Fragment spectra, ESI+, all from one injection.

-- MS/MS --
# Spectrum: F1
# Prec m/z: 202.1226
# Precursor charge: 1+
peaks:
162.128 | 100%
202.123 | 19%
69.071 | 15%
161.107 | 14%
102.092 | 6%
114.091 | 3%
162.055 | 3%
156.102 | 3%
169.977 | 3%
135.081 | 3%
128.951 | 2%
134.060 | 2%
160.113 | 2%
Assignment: Best ion formula, uncertain: C13H16NO+. Retention time: 12.6 min.
Fragment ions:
- 69.071 C5H9+
- 102.092 C5H12NO+
- 202.123 C13H16NO+ precursor

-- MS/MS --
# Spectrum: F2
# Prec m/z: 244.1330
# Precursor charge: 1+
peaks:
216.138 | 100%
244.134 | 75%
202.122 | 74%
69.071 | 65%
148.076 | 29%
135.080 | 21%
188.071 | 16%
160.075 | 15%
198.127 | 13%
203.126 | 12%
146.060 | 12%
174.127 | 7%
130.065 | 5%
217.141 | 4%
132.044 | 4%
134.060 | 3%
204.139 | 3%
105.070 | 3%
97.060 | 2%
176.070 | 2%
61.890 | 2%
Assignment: The ion is C15H18NO2+. Retention time: 12.6 min.
Fragment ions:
- 69.071 C5H9+
- 130.065 C9H8N+
- 135.080 C9H11O+
- 146.060 C9H8NO+
- 148.076 C9H10NO+
- 160.075 C10H10NO+
- 174.127 C12H16N+
- 188.071 C11H10NO2+
- 198.127 C14H16N+
- 202.122 C13H16NO+
- 216.138 C14H18NO+
- 244.134 C15H18NO2+ precursor

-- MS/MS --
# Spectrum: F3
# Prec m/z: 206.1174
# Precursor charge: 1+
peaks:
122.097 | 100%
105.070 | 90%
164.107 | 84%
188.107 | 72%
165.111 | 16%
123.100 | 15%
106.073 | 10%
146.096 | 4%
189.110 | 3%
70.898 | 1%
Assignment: Ion C12H16NO2+, likely [M+H]+ of C12H15NO2; structure open. Retention time: 12.6 min.
Fragment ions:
- 105.070 C8H9+
- 122.097 C8H12N+
- 164.107 C10H14NO+
- 188.107 C12H14NO+

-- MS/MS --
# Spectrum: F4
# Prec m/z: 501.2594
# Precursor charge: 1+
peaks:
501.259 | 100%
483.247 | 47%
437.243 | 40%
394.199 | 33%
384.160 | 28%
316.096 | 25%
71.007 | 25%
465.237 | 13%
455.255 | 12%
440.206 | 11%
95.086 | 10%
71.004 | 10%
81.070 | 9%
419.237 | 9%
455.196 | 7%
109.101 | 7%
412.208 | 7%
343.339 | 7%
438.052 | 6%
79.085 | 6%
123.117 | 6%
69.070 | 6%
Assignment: Best ion formula, uncertain: C27H37N2O7+. Retention time: 12.6 min.
Fragment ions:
- 69.070 C5H9+
- 81.070 C6H9+
- 95.086 C7H11+
- 109.101 C8H13+
- 123.117 C9H15+
- 316.096 C17H16O6+•
- 384.160 C25H22NO3+
- 394.199 C24H28NO4+
- 437.243 C26H33N2O4+
- 440.206 C25H30NO6+
- 455.196 C25H29NO7+•
- 455.255 C26H35N2O5+
- 465.237 C27H33N2O5+
- 483.247 C27H35N2O6+
- 501.259 C27H37N2O7+ precursor

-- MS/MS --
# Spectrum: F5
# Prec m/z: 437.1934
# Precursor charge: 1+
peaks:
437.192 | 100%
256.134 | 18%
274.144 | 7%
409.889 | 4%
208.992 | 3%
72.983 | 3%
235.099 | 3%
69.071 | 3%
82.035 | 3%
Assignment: No confident match or formula. Retention time: 12.6 min.

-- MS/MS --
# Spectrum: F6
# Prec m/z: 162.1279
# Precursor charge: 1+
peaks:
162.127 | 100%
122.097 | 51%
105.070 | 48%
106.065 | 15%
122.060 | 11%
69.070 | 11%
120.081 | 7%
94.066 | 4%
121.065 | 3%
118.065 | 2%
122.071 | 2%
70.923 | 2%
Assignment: The ion is C11H16N+. Retention time: 12.7 min.
Fragment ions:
- 69.070 C5H9+
- 94.066 C6H8N+
- 105.070 C8H9+
- 106.065 C7H8N+
- 118.065 C8H8N+
- 120.081 C8H10N+
- 122.097 C8H12N+
- 162.127 C11H16N+ precursor

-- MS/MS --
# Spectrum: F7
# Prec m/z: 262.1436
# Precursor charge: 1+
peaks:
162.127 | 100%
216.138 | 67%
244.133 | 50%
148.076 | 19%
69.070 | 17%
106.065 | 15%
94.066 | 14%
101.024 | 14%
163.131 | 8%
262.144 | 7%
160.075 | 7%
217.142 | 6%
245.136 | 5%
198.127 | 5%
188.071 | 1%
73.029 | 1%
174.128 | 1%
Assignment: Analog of 3-[N-(4-methylphenyl)carbamoyl]propanoic acid (Cc1ccc(NC(=O)CCC(=O)O)cc1); mass difference +54.0470, +C4H6. (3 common, 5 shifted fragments) Formula C15H19NO3, [M+H]+. The link is tentative. Retention time: 12.7 min.
Fragment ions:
- 73.029 C3H5O2+
- 101.024 C4H5O3+
- 106.065 C7H8N+
- 162.127 C11H16N+
- 174.128 C12H16N+
- 198.127 C14H16N+
- 216.138 C14H18NO+
- 244.133 C15H18NO2+
- 262.144 C15H20NO3+ precursor

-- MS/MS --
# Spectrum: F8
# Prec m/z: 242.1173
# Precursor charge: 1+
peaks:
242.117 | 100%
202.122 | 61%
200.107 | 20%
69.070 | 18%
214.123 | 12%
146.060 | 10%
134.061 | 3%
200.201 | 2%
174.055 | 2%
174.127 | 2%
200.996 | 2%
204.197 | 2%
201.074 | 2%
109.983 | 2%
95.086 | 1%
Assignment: Best ion formula, uncertain: C15H16NO2+. Retention time: 12.7 min.
Fragment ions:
- 69.070 C5H9+
- 134.061 C8H8NO+
- 146.060 C9H8NO+
- 200.107 C13H14NO+
- 214.123 C14H16NO+
- 242.117 C15H16NO2+ precursor

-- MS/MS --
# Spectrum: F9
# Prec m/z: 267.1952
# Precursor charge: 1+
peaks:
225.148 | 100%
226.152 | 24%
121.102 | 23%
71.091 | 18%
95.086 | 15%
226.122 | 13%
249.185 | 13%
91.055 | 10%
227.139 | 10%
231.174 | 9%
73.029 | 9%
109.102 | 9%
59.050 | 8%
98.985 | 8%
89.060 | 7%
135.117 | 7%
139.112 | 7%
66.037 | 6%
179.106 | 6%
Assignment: The ion is C16H27O3+. Retention time: 12.7 min.
Fragment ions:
- 59.050 C3H7O+
- 73.029 C3H5O2+
- 91.055 C7H7+
- 95.086 C7H11+
- 109.102 C8H13+
- 121.102 C9H13+
- 135.117 C10H15+
- 139.112 C9H15O+
- 179.106 C11H15O2+
- 225.148 C13H21O3+
- 231.174 C16H23O+
- 249.185 C16H25O2+

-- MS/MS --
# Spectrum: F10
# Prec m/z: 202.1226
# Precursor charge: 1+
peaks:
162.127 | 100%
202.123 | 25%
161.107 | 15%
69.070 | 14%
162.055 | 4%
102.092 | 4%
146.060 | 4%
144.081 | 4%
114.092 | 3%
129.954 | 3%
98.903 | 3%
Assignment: Best ion formula, uncertain: C13H16NO+. Retention time: 12.7 min.
Fragment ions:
- 69.070 C5H9+
- 102.092 C5H12NO+
- 146.060 C9H8NO+
- 202.123 C13H16NO+ precursor

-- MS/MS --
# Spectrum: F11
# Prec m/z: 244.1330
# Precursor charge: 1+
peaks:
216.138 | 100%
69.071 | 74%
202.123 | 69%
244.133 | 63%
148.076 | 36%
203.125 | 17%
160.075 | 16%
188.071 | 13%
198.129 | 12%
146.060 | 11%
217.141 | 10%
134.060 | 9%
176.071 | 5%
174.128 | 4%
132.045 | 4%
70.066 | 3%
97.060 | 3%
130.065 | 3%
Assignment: The ion is C15H18NO2+. Retention time: 12.8 min.
Fragment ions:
- 69.071 C5H9+
- 134.060 C8H8NO+
- 146.060 C9H8NO+
- 148.076 C9H10NO+
- 160.075 C10H10NO+
- 176.071 C10H10NO2+
- 188.071 C11H10NO2+
- 198.129 C14H16N+
- 202.123 C13H16NO+
- 216.138 C14H18NO+
- 244.133 C15H18NO2+ precursor

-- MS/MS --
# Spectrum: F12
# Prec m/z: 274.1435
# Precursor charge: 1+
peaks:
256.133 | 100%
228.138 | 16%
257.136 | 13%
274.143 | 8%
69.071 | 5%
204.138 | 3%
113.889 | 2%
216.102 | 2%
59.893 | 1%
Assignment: The ion is C16H20NO3+. Retention time: 12.8 min.
Fragment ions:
- 69.071 C5H9+
- 228.138 C15H18NO+
- 256.133 C16H18NO2+
- 274.143 C16H20NO3+ precursor

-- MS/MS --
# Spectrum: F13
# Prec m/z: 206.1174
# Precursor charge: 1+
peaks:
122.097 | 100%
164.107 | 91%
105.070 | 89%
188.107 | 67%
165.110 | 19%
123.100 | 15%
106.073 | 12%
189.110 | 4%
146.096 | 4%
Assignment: Ion C12H16NO2+, likely [M+H]+ of C12H15NO2; structure open. Retention time: 12.8 min.
Fragment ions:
- 105.070 C8H9+
- 122.097 C8H12N+
- 146.096 C10H12N+
- 164.107 C10H14NO+
- 188.107 C12H14NO+

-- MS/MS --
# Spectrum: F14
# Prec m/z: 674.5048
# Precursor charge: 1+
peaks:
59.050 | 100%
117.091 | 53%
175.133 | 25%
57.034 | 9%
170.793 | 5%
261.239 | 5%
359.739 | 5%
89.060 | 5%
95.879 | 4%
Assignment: [M+NH4]+ of C33H68O12: PPG (11), CC(O)COC(C)COC(C)COC(C)COC(C)COC(C)COC(C)COC(C)COC(C)COC(C)COC(C)CO. Likely class: Organooxygen compounds. Retention time: 12.8 min.
Ranked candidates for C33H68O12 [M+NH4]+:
- PPG (11), CC(O)COC(C)COC(C)COC(C)COC(C)COC(C)COC(C)COC(C)COC(C)COC(C)COC(C)CO, p=93%
- other, p=7%
Fragment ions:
- 57.034 C3H5O+
- 59.050 C3H7O+
- 89.060 C4H9O2+
- 117.091 C6H13O2+
- 175.133 C9H19O3+

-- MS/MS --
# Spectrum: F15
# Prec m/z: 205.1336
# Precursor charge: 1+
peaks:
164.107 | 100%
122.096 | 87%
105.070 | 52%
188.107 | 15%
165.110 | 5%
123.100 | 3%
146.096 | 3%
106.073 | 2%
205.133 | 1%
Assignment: The ion is C12H17N2O+. Retention time: 12.8 min.
Fragment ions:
- 105.070 C8H9+
- 122.096 C8H12N+
- 164.107 C10H14NO+
- 188.107 C12H14NO+
- 205.133 C12H17N2O+ precursor

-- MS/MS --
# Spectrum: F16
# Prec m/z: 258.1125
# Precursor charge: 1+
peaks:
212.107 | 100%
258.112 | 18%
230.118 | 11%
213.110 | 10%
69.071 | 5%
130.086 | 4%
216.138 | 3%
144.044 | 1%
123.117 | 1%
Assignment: The ion is C15H16NO3+. Retention time: 12.8 min.
Ranked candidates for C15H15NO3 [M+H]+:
- CC1(C)CCn2cc(C(=O)C(=O)O)c3cccc1c32, p=4%
- tolmetin, Cc1ccc(C(=O)c2ccc(CC(=O)O)n2C)cc1, p=4%
- CC1(C)CCc2cccc3c(C(=O)C(=O)O)cn1c23, p=4%
- other, p=88%
Fragment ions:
- 69.071 C5H9+
- 212.107 C14H14NO+
- 230.118 C14H16NO2+
- 258.112 C15H16NO3+ precursor

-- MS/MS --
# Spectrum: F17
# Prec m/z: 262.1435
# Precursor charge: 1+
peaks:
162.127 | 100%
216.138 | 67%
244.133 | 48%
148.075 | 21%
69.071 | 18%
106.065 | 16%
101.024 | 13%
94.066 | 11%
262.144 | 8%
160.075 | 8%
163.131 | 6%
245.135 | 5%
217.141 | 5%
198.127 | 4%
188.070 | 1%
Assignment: Ion C15H20NO3+, likely [M+H]+ of C15H19NO3; structure open. Likely class: Benzene and substituted derivatives. Retention time: 12.8 min.
Ranked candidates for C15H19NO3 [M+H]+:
- 4-(4-cyclopentylanilino)-4-oxobutanoic acid, O=C(O)CCC(=O)Nc1ccc(C2CCCC2)cc1, p=30%
- other, p=70%
Fragment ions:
- 69.071 C5H9+
- 94.066 C6H8N+
- 101.024 C4H5O3+
- 106.065 C7H8N+
- 148.075 C9H10NO+
- 160.075 C10H10NO+
- 162.127 C11H16N+
- 198.127 C14H16N+
- 216.138 C14H18NO+
- 244.133 C15H18NO2+
- 262.144 C15H20NO3+ precursor

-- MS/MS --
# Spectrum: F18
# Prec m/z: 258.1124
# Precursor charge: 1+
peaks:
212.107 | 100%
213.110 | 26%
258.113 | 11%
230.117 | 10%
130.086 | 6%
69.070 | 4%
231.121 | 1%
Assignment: The ion is C15H16NO3+. Retention time: 12.8 min.
Ranked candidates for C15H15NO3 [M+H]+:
- CC1(C)CCn2cc(C(=O)C(=O)O)c3cccc1c32, p=4%
- tolmetin, Cc1ccc(C(=O)c2ccc(CC(=O)O)n2C)cc1, p=4%
- CC1(C)CCc2cccc3c(C(=O)C(=O)O)cn1c23, p=4%
- other, p=88%
Fragment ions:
- 69.070 C5H9+
- 212.107 C14H14NO+
- 230.117 C14H16NO2+
- 258.113 C15H16NO3+ precursor

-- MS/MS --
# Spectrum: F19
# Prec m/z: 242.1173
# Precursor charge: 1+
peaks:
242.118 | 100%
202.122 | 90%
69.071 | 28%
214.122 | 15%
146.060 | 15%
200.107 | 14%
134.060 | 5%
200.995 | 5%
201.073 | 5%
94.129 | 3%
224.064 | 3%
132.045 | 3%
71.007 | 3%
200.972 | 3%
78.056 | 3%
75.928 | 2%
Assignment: Best ion formula, uncertain: C15H16NO2+. Retention time: 12.9 min.
Fragment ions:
- 69.071 C5H9+
- 134.060 C8H8NO+
- 146.060 C9H8NO+
- 200.107 C13H14NO+
- 214.122 C14H16NO+
- 242.118 C15H16NO2+ precursor

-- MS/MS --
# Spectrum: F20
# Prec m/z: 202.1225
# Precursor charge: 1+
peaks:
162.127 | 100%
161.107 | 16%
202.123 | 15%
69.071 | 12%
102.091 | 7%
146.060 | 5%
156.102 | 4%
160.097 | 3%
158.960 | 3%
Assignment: Best ion formula, uncertain: C13H16NO+. Retention time: 12.9 min.
Fragment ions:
- 69.071 C5H9+
- 102.091 C5H12NO+
- 146.060 C9H8NO+
- 202.123 C13H16NO+ precursor

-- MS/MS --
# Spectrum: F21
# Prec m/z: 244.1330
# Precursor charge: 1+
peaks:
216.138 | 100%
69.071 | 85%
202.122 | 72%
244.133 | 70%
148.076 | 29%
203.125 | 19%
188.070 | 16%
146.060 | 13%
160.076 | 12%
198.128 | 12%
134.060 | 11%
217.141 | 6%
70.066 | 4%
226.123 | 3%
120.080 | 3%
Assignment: The ion is C15H18NO2+. Retention time: 12.9 min.
Fragment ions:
- 69.071 C5H9+
- 134.060 C8H8NO+
- 146.060 C9H8NO+
- 148.076 C9H10NO+
- 160.076 C10H10NO+
- 188.070 C11H10NO2+
- 198.128 C14H16N+
- 202.122 C13H16NO+
- 216.138 C14H18NO+
- 244.133 C15H18NO2+ precursor

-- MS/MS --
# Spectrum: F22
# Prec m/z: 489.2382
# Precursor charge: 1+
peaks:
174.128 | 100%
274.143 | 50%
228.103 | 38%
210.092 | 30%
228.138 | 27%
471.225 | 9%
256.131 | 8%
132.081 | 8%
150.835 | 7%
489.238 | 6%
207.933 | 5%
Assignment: The ion is C29H33N2O5+. Retention time: 13.0 min.
Fragment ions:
- 132.081 C9H10N+
- 174.128 C12H16N+
- 210.092 C14H12NO+
- 228.103 C14H14NO2+
- 228.138 C15H18NO+
- 274.143 C16H20NO3+
- 489.238 C29H33N2O5+ precursor

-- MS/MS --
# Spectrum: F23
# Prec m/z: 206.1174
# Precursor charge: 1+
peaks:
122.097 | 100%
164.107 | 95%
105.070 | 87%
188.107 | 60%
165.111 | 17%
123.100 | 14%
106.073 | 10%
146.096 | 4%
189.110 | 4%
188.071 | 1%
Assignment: Ion C12H16NO2+, likely [M+H]+ of C12H15NO2; structure open. Retention time: 13.0 min.
Fragment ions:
- 105.070 C8H9+
- 122.097 C8H12N+
- 146.096 C10H12N+
- 164.107 C10H14NO+
- 188.107 C12H14NO+

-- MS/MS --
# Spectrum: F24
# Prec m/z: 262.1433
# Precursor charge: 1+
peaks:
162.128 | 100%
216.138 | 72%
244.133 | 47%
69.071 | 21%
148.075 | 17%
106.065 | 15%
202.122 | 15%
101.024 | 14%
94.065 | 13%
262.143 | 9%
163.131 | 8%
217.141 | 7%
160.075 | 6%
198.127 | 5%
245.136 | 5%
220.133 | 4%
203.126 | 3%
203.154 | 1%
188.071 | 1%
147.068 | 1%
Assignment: The ion is C15H20NO3+. Likely class: Benzene and substituted derivatives. Retention time: 13.0 min.
Fragment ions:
- 69.071 C5H9+
- 94.065 C6H8N+
- 101.024 C4H5O3+
- 106.065 C7H8N+
- 148.075 C9H10NO+
- 160.075 C10H10NO+
- 162.128 C11H16N+
- 198.127 C14H16N+
- 202.122 C13H16NO+
- 216.138 C14H18NO+
- 244.133 C15H18NO2+
- 262.143 C15H20NO3+ precursor

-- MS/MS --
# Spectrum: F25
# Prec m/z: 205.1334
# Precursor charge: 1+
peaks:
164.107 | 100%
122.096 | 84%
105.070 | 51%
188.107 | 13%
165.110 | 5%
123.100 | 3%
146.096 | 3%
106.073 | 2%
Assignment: The ion is C12H17N2O+. Retention time: 13.0 min.
Fragment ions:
- 105.070 C8H9+
- 122.096 C8H12N+
- 164.107 C10H14NO+
- 188.107 C12H14NO+

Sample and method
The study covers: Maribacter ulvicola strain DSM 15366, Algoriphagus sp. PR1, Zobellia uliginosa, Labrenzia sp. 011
Extract: SPE with methanol steps (20, 50, 100%)
Medium: marine broth
Project: SPE extracts of four marine bacteria cultured in marine broth
